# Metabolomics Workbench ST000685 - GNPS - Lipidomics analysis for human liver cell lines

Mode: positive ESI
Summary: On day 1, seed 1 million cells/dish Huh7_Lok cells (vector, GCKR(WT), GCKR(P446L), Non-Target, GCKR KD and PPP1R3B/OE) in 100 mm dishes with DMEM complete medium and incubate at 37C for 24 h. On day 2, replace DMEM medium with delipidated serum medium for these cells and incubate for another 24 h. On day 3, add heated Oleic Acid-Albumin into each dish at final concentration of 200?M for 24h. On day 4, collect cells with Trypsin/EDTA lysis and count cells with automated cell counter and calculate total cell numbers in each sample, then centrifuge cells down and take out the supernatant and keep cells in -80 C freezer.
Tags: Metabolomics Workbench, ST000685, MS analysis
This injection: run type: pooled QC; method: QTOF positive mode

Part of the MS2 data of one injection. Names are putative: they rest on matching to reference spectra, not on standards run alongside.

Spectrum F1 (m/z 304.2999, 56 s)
304.299 100 C21H38N+ precursor
212.236 12 C14H30N+ loss of C7H8
91.055 11 C7H7+
58.067 3
122.080 1
287.202 1
269.188 1
262.977 1
Assignment: Benzododecinium, CCCCCCCCCCCC[N+](C)(C)Cc1ccccc1 or a close isomer (C21H38N, [M]+). Likely class: Benzene and substituted derivatives. Estimated probability 0.95.
Structure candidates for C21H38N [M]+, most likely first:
  Benzododecinium, CCCCCCCCCCCC[N+](C)(C)Cc1ccccc1 (0.95)
  none of these (0.05)

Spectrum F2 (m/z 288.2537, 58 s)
288.253 100 C16H34NO3+ precursor
106.086 22 C4H12NO2+ loss of C12H22O
227.200 17 C14H27O2+ loss of C2H7NO
88.075 13 C4H10NO+
270.244 12 C16H32NO2+ loss of H2O
70.068 5
116.068 5
271.172 3
212.235 3 C14H30N+ loss of C2H4O3
57.071 3 C4H9+
Assignment: Ion formula C16H34NO3+; adduct and structure open. Likely class: Fatty Acyls. Estimated probability 1.00.

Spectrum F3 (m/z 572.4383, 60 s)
572.438 100 C28H62NO10+ precursor
555.409 25 C28H59O10+ loss of NH3
230.248 17 C14H32NO+
133.084 6 C6H13O3+
89.060 4 C4H9O2+
177.111 4 C8H17O4+
415.253 2 C18H39O10+ loss of C10H23N
229.213 2 C14H29O2+
379.315 2
467.355 1 C24H51O8+ loss of C4H11NO2
Assignment: Ion formula C28H62NO10+; adduct and structure open. Likely class: Organooxygen compounds. Estimated probability 0.98.

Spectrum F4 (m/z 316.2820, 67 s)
281.247 100 C18H33O2+ loss of H2O + NH3
299.259 69 C18H35O3+ loss of NH3
316.286 28 C18H38NO3+ precursor
263.234 21 C18H31O+ loss of 2 H2O + NH3
245.225 21 C18H29+ loss of H9NO3
256.962 16
235.241 11 C17H31+ loss of CH7NO3
109.102 10 C8H13+
281.210 9
299.218 9
Assignment: C18H38NO3+; most likely C18H34O3 as [M+NH4]+. No structure assigned. Likely class: Fatty Acyls. Estimated probability 0.94.
Structure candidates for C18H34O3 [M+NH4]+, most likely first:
  10-Oxooctadecanoic acid, CCCCCCCCC(=O)CCCCCCCCC(=O)O (0.19)
  FA 18:1+1O, CCCCCCCCC1OC1CCCCCCCC(=O)O (0.13)
  9-Oxooctadecanoic acid, CCCCCCCCCC(=O)CCCCCCCC(=O)O (0.10)
  8-oxo-octadecanoic acid, CCCCCCCCCCC(=O)CCCCCCC(=O)O (0.03)
  12-Oxooctadecanoic acid, CCCCCCC(=O)CCCCCCCCCCC(=O)O (0.03)
  none of these (0.52)

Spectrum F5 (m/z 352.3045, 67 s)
335.278 100 C18H39O5+ loss of NH3
195.122 24 C8H19O5+ loss of C10H23N
352.305 18 C18H42NO5+ precursor
74.096 16
133.085 9
177.110 6
89.060 6
71.086 4
230.118 4
151.105 3
Assignment: C18H42NO5+; most likely C18H38O5 as [M+NH4]+. No structure assigned. Likely class: Organooxygen compounds. Estimated probability 0.91.
Structure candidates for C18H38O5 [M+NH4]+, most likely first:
  2-[2-[2-(2-decoxyethoxy)ethoxy]ethoxy]ethanol, CCCCCCCCCCOCCOCCOCCOCCO (0.49)
  2-[2-[2-[2-(8-methylnonoxy)ethoxy]ethoxy]ethoxy]ethanol, CC(C)CCCCCCCOCCOCCOCCOCCO (0.04)
  none of these (0.47)

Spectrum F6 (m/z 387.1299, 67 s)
167.044 100 C7H7N2O3+
264.061 87 C11H10N3O5+ loss of C7H9NO
387.131 79 C18H19N4O6+ precursor
168.052 53
169.060 36 C7H9N2O3+
331.131 26
124.074 18 C7H10NO+
138.054 15 C7H8NO2+
152.057 14
121.051 13
Assignment: C18H19N4O6+; most likely C18H18N4O6 as [M+H]+. No structure assigned. Estimated probability 0.92.
Structure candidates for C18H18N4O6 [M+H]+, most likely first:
  COc1cc([N+](=O)[O-])ccc1N=NC(C(C)=O)C(=O)Nc1ccccc1OC (0.49)
  COc1ccc(N=NC(C(C)=O)C(=O)Nc2ccccc2OC)c([N+](=O)[O-])c1 (0.18)
  none of these (0.33)

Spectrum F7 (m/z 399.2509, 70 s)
399.250 100 C18H40O7P+ precursor
299.162 34 C12H28O6P+ loss of C6H12O
199.072 20 C6H16O5P+
338.969 4
101.095 3 C6H13O+
256.964 2
143.010 2 C2H8O5P+
317.110 2
57.071 2 C4H9+
356.983 2
Assignment: Level 2: Tri(butoxyethyl)phosphate | C18H39O7P | [M+H]+ | CCCCOCCOP(=O)(OCCOCCCC)OCCOCCCC The isomer CCCCOC(C)OP(=O)(OC(C)OCCCC)OC(C)OCCCC fits about as well. Belongs to Organic acids and derivatives / Organic phosphoric acids and derivatives.

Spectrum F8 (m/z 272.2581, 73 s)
272.259 100 C16H34NO2+ precursor
212.236 47 C14H30N+ loss of C2H4O2
254.248 42 C16H32NO+ loss of H2O
255.230 21 C16H31O2+ loss of NH3
87.044 12 C4H7O2+ loss of C12H27N
224.238 7 C15H30N+ loss of CH4O2
230.245 6 C14H32NO+ loss of C2H2O
88.111 3 C5H14N+ loss of C11H20O2
236.237 3 C16H30N+ loss of 2 H2O
212.128 2
Assignment: C16H34NO2+; most likely C16H33NO2 as [M+H]+. No structure assigned. Estimated probability 0.93.
Structure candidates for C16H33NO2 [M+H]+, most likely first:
  CCCCCCCCCCCCNCCOC(C)=O (in silico) (0.13)
  none of these (0.87)
